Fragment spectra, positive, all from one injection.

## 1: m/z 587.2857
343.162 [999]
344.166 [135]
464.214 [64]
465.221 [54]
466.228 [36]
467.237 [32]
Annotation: Main product ions: 465.221 C28H33O6+, 464.214 C26H30N3O5+. Likely formula C33H38N4O6 ([M+H]+, ion C33H39N4O6+). Class: Tetrapyrroles and derivatives. Elutes at 267 s.
Ranked candidates for C33H38N4O6 [M+H]+: 13% C=CC1=C(C)C(Cc2[nH]c(C=C3N=C(CC4NC(=O)C(C)=C4C=C)C(C)=C3CCC(=O)O)c(CCC(=O)O)c2C)NC1=O (in silico); 87% something else

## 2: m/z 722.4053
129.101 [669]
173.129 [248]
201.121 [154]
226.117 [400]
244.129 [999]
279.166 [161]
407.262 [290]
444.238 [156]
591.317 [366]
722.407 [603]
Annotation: Peaks explained: 226.117 C10H16N3O3+, 129.101 C6H13N2O+. Likely formula C34H55N7O10 ([M+H]+, ion C34H56N7O10+). Elutes at 221 s.

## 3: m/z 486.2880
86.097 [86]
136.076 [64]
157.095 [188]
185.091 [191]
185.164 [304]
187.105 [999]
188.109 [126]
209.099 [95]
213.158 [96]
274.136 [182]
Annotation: Assigned ions: 213.158 C11H21N2O2+, 185.164 C10H21N2O+, 185.091 C8H13N2O3+, 86.097 C5H12N+. Likely formula C22H39N5O7 ([M+H]+, ion C22H40N5O7+). Class: Polypeptides. Elutes at 178 s.
Ranked candidates for C22H39N5O7 [M+H]+: 30% CC(C)CC(NC(=O)C(N)C(C)C)C(=O)NC(CO)C(=O)N1CCCC1C(=O)NC(C)C(=O)O; 5% CCC(C)C(NC(=O)C(N)C(C)C)C(=O)NC(CO)C(=O)N1CCCC1C(=O)NC(C)C(=O)O (in silico); 65% something else

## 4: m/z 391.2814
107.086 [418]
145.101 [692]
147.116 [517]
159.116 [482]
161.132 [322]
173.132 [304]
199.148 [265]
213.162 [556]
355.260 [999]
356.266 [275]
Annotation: Peaks explained: 355.260 C24H35O2+, 213.162 C16H21+, 147.116 C11H15+, 145.101 C11H13+. Likely formula C24H38O4 ([M+H]+, ion C24H39O4+). Class: Steroids and steroid derivatives. Elutes at 288 s.
Ranked candidates: 16% CC(CCC(=O)O)C1CCC2C3CC(=O)C4CC(O)CCC4(C)C3CCC12C as [M+H]+; 6% 3beta,7beta-Dihydroxychol-5-en-24-oic Acid, CC(CCC(=O)O)C1CCC2C3C(O)C=C4CC(O)CCC4(C)C3CCC12C as [M+H]+; 4% Muricholic acid, CC(CCC(=O)O)C1CCC2C3C(O)C(O)C4CC(O)CCC4(C)C3CCC12C as [M+H-H2O]+; 4% 12alpha-hydroxy-3-oxo-5beta-cholan-24-oate, CC(CCC(=O)O)C1CCC2C3CCC4CC(=O)CCC4(C)C3CC(O)C12C as [M+H]+; 70% something else

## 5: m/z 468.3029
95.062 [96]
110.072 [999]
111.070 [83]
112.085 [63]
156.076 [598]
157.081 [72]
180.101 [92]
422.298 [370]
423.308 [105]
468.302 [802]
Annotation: Assigned ions: 422.298 C23H40N3O4+, 156.076 C6H10N3O2+. Likely formula C24H41N3O6 ([M+H]+, ion C24H42N3O6+). Elutes at 261 s.

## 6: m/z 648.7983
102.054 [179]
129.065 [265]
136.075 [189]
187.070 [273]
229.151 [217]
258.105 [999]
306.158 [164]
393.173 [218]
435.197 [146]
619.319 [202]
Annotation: Not annotated. Elutes at 215 s.

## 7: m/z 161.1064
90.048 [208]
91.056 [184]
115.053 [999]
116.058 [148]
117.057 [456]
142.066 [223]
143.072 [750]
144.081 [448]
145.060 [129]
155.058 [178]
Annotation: Ion formula C10H13N2+; adduct and structure open. This ion alone may not settle the call. Elutes at 169 s.

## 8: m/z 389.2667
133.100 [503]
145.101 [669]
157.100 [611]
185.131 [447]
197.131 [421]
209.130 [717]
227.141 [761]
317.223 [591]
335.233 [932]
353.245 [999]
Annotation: Fragment formulas: 353.245 C24H33O2+, 335.233 C24H31O+, 227.141 C16H19O+, 209.130 C16H17+, 157.100 C12H13+, 145.101 C11H13+. Ion formula C24H37O4+; adduct and structure open. Class: Steroids and steroid derivatives. Elutes at 308 s.

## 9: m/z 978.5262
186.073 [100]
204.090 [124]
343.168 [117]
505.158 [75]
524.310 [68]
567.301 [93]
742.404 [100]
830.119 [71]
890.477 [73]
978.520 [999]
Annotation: Unassigned. Elutes at 204 s.

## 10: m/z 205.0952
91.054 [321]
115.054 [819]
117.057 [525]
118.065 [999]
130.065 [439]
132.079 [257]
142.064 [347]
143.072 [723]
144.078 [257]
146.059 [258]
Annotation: Peaks explained: 142.064 C10H8N+, 130.065 C9H8N+, 118.065 C8H8N+, 115.054 C9H7+. Level 2: Tryptophan | C11H12N2O2 | [M+H]+ | NC(Cc1c[nH]c2ccccc12)C(=O)O. Compound class: Organoheterocyclic compounds / Indoles and derivatives. Elutes at 154 s.

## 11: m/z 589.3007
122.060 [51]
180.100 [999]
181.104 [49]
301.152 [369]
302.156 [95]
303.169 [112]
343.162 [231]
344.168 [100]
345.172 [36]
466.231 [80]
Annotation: Assigned ions: 303.169 C17H23N2O3+, 180.100 C10H14NO2+. Likely formula C33H40N4O6 ([M+H]+, ion C33H41N4O6+). Class: Tetrapyrroles and derivatives. Elutes at 347 s.
Ranked candidates for C33H40N4O6 [M+H]+: 40% C=CC1=C(C)C(Cc2[nH]c(Cc3[nH]c(CC4NC(=O)C(C)=C4C=C)c(C)c3CCC(=O)O)c(CCC(=O)O)c2C)NC1=O; 3% C=CC1=C(C)C(Cc2[nH]c(Cc3[nH]c(CC4NC(=O)C(C=C)=C4C)c(C)c3CCC(=O)O)c(CCC(=O)O)c2C)NC1=O (in silico); 57% something else

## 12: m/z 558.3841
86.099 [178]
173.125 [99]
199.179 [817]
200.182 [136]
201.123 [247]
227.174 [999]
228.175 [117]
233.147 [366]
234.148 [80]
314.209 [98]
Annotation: Main product ions: 227.174 C12H23N2O2+, 201.123 C9H17N2O3+, 199.179 C11H23N2O+. Likely formula C27H51N5O7 ([M+H]+, ion C27H52N5O7+). Elutes at 246 s.

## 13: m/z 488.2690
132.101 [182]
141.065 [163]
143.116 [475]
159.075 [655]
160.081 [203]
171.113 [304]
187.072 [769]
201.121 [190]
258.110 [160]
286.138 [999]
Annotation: Assigned ions: 286.138 C12H20N3O5+, 187.072 C7H11N2O4+, 159.075 C6H11N2O3+. Likely formula C21H37N5O8 ([M+H]+, ion C21H38N5O8+). Elutes at 187 s.
Ranked candidates for C21H37N5O8 [M+H]+: 8% CC(C)CC(NC(=O)C(C)NC(=O)C(CC(=O)O)NC(=O)C(C)NC(=O)C(N)C(C)C)C(=O)O (in silico); 3% CCC(C)C(NC(=O)C(C)NC(=O)C(CC(=O)O)NC(=O)C(C)NC(=O)C(N)C(C)C)C(=O)O (in silico); 89% something else

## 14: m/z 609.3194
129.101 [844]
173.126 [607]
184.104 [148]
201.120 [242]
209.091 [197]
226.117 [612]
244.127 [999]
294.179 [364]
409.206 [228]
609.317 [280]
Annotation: Assigned ions: 244.127 C10H18N3O4+, 226.117 C10H16N3O3+, 129.101 C6H13N2O+. Likely formula C28H44N6O9 ([M+H]+, ion C28H45N6O9+). Elutes at 190 s.
Ranked candidates for C28H44N6O9 [M+H]+: 7% CC(C)CC(NC(=O)C(N)CO)C(=O)NC(CC(=O)O)C(=O)NC(CCCCN)C(=O)NC(Cc1ccccc1)C(=O)O (in silico); 6% CCC(C)C(NC(=O)C(N)CO)C(=O)NC(CC(=O)O)C(=O)NC(CCCCN)C(=O)NC(Cc1ccccc1)C(=O)O (in silico); 87% something else

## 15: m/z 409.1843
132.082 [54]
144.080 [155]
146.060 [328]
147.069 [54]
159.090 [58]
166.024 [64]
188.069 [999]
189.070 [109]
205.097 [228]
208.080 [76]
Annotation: Assigned ions: 205.097 C11H13N2O2+, 188.069 C11H10NO2+, 146.060 C9H8NO+. Ion formula C22H25N4O4+; adduct and structure open. Class: Indoles and derivatives. Elutes at 153 s.
Ranked candidates for C11H12N2O2 [2M+H]+: 30% Tryptophan, NC(Cc1c[nH]c2ccccc12)C(=O)O; 70% something else

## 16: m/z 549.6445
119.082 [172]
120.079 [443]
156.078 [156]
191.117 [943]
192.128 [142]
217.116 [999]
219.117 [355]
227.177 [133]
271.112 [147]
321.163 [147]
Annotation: Not annotated. Elutes at 196 s.

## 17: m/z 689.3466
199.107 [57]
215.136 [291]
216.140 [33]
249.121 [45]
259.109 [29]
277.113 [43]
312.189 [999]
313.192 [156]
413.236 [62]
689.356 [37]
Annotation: Likely formula C33H48N6O10 ([M+H]+, ion C33H49N6O10+). Class: Polypeptides. Elutes at 214 s.
Ranked candidates for C33H48N6O10 [M+H]+: 21% CC(C)C(NC(=O)C1CCCN1C(=O)C1CCCN1C(=O)C(NC(=O)C(Cc1ccccc1)NC(=O)C(N)CCC(=O)O)C(C)O)C(=O)O (in silico); 79% something else

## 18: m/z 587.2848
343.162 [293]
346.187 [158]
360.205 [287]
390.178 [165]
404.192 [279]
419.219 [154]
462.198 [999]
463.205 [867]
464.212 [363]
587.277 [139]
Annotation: Likely formula C33H38N4O6 ([M+H]+, ion C33H39N4O6+). Class: Tetrapyrroles and derivatives. Elutes at 298 s.
Ranked candidates for C33H38N4O6 [M+H]+: 12% C=CC1=C(C)C(=O)NC1=CC1=NC(=Cc2[nH]c(CC3NC(=O)C(CC)=C3C)c(C)c2CCC(=O)O)C(CCC(=O)O)=C1C (in silico); 88% something else

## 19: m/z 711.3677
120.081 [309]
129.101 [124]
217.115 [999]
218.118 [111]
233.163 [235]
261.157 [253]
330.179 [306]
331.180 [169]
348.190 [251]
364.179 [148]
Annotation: Assigned ions: 348.190 C18H26N3O4+, 330.179 C18H24N3O3+, 261.157 C15H21N2O2+, 233.163 C14H21N2O+. Likely formula C36H50N6O9 ([M+H]+, ion C36H51N6O9+). Class: Polypeptides. Elutes at 244 s.

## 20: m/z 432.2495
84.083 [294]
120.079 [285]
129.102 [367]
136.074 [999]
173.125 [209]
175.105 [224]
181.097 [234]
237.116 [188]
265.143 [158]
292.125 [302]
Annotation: No confident match or formula. Elutes at 189 s.

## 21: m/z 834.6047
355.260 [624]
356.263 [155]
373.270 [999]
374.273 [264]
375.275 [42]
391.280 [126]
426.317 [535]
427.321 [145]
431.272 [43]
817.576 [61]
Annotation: Ion formula C48H84NO10+; adduct and structure open. Class: Steroids and steroid derivatives. Elutes at 327 s.

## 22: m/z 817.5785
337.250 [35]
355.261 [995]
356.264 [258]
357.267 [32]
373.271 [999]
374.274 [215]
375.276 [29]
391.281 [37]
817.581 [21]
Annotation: Assigned ions: 373.271 C24H37O3+, 355.261 C24H35O2+. Ion formula C48H81O10+; adduct and structure open. Class: Steroids and steroid derivatives. Elutes at 327 s.

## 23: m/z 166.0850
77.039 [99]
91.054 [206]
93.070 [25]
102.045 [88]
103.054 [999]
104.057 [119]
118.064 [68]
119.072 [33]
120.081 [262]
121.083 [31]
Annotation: Losses: C2H5NO2 (glycine) to 91.054. Characteristic ions: 91.054 benzyl/tropylium, 77.039 phenyl. Formula C9H11NO2, ion [M+H]+. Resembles Phenylalanine (NC(Cc1ccccc1)C(=O)O) but not peak for peak; possibly an isomer. Class: Organic acids and derivatives / Carboxylic acids and derivatives. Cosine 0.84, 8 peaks. Elutes at 56 s.

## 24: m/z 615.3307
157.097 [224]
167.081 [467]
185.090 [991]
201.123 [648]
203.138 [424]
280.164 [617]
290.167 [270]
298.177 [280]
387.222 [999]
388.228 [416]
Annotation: Peaks explained: 280.164 C14H22N3O3+, 203.138 C9H19N2O3+, 201.123 C9H17N2O3+, 167.081 C8H11N2O2+, 157.097 C7H13N2O2+. Likely formula C27H46N6O10 ([M+H]+, ion C27H47N6O10+). Class: Polypeptides. Elutes at 211 s.

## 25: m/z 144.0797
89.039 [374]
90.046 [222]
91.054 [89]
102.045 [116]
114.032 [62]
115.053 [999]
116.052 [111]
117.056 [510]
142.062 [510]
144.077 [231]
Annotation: Fragments: 115.053 C9H7+, 91.054 C7H7+, 89.039 C7H5+. Ion formula C10H10N+; adduct and structure open. Class: Indoles and derivatives. Elutes at 168 s.

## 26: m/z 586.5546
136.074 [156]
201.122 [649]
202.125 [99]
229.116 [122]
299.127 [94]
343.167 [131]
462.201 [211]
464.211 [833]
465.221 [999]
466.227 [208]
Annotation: Unassigned. Elutes at 291 s.

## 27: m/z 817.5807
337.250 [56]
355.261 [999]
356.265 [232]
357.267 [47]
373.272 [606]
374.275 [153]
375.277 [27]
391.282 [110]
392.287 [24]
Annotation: Main product ions: 373.272 C24H37O3+, 355.261 C24H35O2+. Ion formula C48H81O10+; adduct and structure open. Class: Steroids and steroid derivatives. Elutes at 288 s.
Ranked candidates for C24H40O5 [2M+H]+: 30% cholic acid, CC(CCC(=O)O)C1CCC2C3C(O)CC4CC(O)CCC4(C)C3CC(O)C12C; 70% something else

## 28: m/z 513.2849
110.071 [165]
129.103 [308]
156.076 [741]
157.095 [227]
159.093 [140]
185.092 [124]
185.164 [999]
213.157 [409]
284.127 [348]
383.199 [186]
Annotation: Ion formula C22H42N4NaO8+; adduct and structure open. This ion alone may not settle the call. Elutes at 196 s.

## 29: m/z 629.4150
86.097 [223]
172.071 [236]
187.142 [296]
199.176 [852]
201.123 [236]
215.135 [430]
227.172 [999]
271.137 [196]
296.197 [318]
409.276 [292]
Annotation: Main product ions: 201.123 C9H17N2O3+, 172.071 C6H10N3O3+, 86.097 C5H12N+. Likely formula C30H56N6O8 ([M+H]+, ion C30H57N6O8+). Elutes at 237 s.

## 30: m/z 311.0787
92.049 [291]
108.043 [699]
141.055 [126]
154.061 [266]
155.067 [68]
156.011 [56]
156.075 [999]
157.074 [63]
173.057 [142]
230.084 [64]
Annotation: Peaks explained: 156.075 C6H10N3O2+, 154.061 C6H8N3O2+, 108.043 C6H6NO+, 92.049 C6H6N+. Level 3: C12H14N4O4S | [M+H]+ | Sulfadimethoxine or isomer | COc1cc(NS(=O)(=O)c2ccc(N)cc2)nc(OC)n1 The spectrum does not separate it from Sulfadoxine (COc1ncnc(NS(=O)(=O)c2ccc(N)cc2)c1OC). Belongs to Benzene and substituted derivatives. Elutes at 259 s.

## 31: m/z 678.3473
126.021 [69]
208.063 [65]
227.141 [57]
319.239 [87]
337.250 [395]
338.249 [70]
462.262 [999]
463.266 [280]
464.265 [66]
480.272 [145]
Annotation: Peaks explained: 337.250 C24H33O+, 319.239 C24H31+, 208.063 C7H14NO4S+, 126.021 C2H8NO3S+. Likely formula C32H55NO12S ([M+H]+, ion C32H56NO12S+). Class: Steroids and steroid derivatives. Elutes at 265 s.
Ranked candidates for C32H55NO12S [M+H]+: 43% CC(CCC(=O)NCCS(=O)(=O)O)C1CCC2C3C(O)CC4CC(OC5OC(CO)C(O)C(O)C5O)CCC4(C)C3CC(O)C12C; 57% something else

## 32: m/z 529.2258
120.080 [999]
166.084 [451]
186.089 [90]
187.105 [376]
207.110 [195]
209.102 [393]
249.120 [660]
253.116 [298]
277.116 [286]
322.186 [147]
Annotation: Assigned ions: 253.116 C12H17N2O4+, 187.105 C8H15N2O3+. Likely formula C26H32N4O8 ([M+H]+, ion C26H33N4O8+). Class: Polypeptides. Elutes at 211 s.
Ranked candidates for C26H32N4O8 [M+H]+: 22% NC(Cc1ccccc1)C(=O)NC(CCC(=O)O)C(=O)NC(CO)C(=O)NC(Cc1ccccc1)C(=O)O (in silico); 78% something else

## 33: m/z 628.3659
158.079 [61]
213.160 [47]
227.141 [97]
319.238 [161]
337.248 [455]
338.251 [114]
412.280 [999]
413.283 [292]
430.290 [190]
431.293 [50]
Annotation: Peaks explained: 319.238 C24H31+, 227.141 C16H19O+. Ion formula C32H54NO11+; adduct and structure open. Class: Steroids and steroid derivatives. Elutes at 281 s.

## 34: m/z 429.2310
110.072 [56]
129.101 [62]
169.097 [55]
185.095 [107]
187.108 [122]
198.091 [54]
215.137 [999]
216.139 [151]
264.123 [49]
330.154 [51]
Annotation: Peaks explained: 215.137 C10H19N2O3+, 187.108 C8H15N2O3+, 185.095 C13H13O+, 129.101 C6H13N2O+. Likely formula C19H32N4O7 ([M+H]+, ion C19H33N4O7+). Class: Polypeptides. Elutes at 174 s.
Ranked candidates for C19H32N4O7 [M+H]+: 14% CC(C)C(N)C(=O)NC(CC(=O)O)C(=O)N1CCCC1C(=O)NC(C(=O)O)C(C)C (in silico); 3% CC(C)C(NC(=O)C1CCCN1C(=O)C(NC(=O)C(N)CC(=O)O)C(C)C)C(=O)O (in silico); 83% something else

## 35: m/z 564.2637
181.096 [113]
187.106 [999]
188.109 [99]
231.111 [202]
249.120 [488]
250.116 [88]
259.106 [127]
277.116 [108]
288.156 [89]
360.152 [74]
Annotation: Peaks explained: 259.106 C14H15N2O3+, 231.111 C13H15N2O2+, 187.106 C8H15N2O3+, 181.096 C9H13N2O2+. Likely formula C26H37N5O9 ([M+H]+, ion C26H38N5O9+). Class: Polypeptides. Elutes at 185 s.
Ranked candidates for C26H37N5O9 [M+H]+: 20% CC(NC(=O)C1CCCN1C(=O)C(NC(=O)C(Cc1ccccc1)NC(=O)C(N)CCC(=O)O)C(C)O)C(=O)O (in silico); 80% something else

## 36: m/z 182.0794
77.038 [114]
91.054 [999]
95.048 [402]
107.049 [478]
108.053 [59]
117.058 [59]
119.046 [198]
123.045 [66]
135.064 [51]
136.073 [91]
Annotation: Peaks explained: 107.049 C7H7O+, 95.048 C6H7O+, 91.054 C7H7+, 77.038 C6H5+. Putatively Tyrosine (C9H11NO3, [M+H]+): NC(Cc1ccc(O)cc1)C(=O)O Regioisomers cannot be ruled out by MS2. Belongs to Carboxylic acids and derivatives. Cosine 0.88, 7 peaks. Elutes at 29 s.

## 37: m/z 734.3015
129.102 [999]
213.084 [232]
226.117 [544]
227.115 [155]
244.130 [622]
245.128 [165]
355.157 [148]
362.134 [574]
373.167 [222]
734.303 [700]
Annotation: Main product ions: 245.128 C14H17N2O2+, 226.117 C10H16N3O3+, 129.102 C6H13N2O+. Likely formula C29H47N7O13S ([M+H]+, ion C29H48N7O13S+). Elutes at 175 s.

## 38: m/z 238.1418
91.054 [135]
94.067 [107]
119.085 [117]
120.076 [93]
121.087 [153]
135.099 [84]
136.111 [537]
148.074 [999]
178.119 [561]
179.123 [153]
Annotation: Fragments: 148.074 C9H10NO+, 136.111 C9H14N+. Likely formula C13H19NO3 ([M+H]+, ion C13H20NO3+). Elutes at 311 s.

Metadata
The study covers: Homo sapiens, Bacteria
Instrument: Orbitrap Fusion
Preparation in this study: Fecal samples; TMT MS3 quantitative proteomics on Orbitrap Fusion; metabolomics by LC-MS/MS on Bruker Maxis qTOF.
Project: UC Severity Multiomics MSV000082094
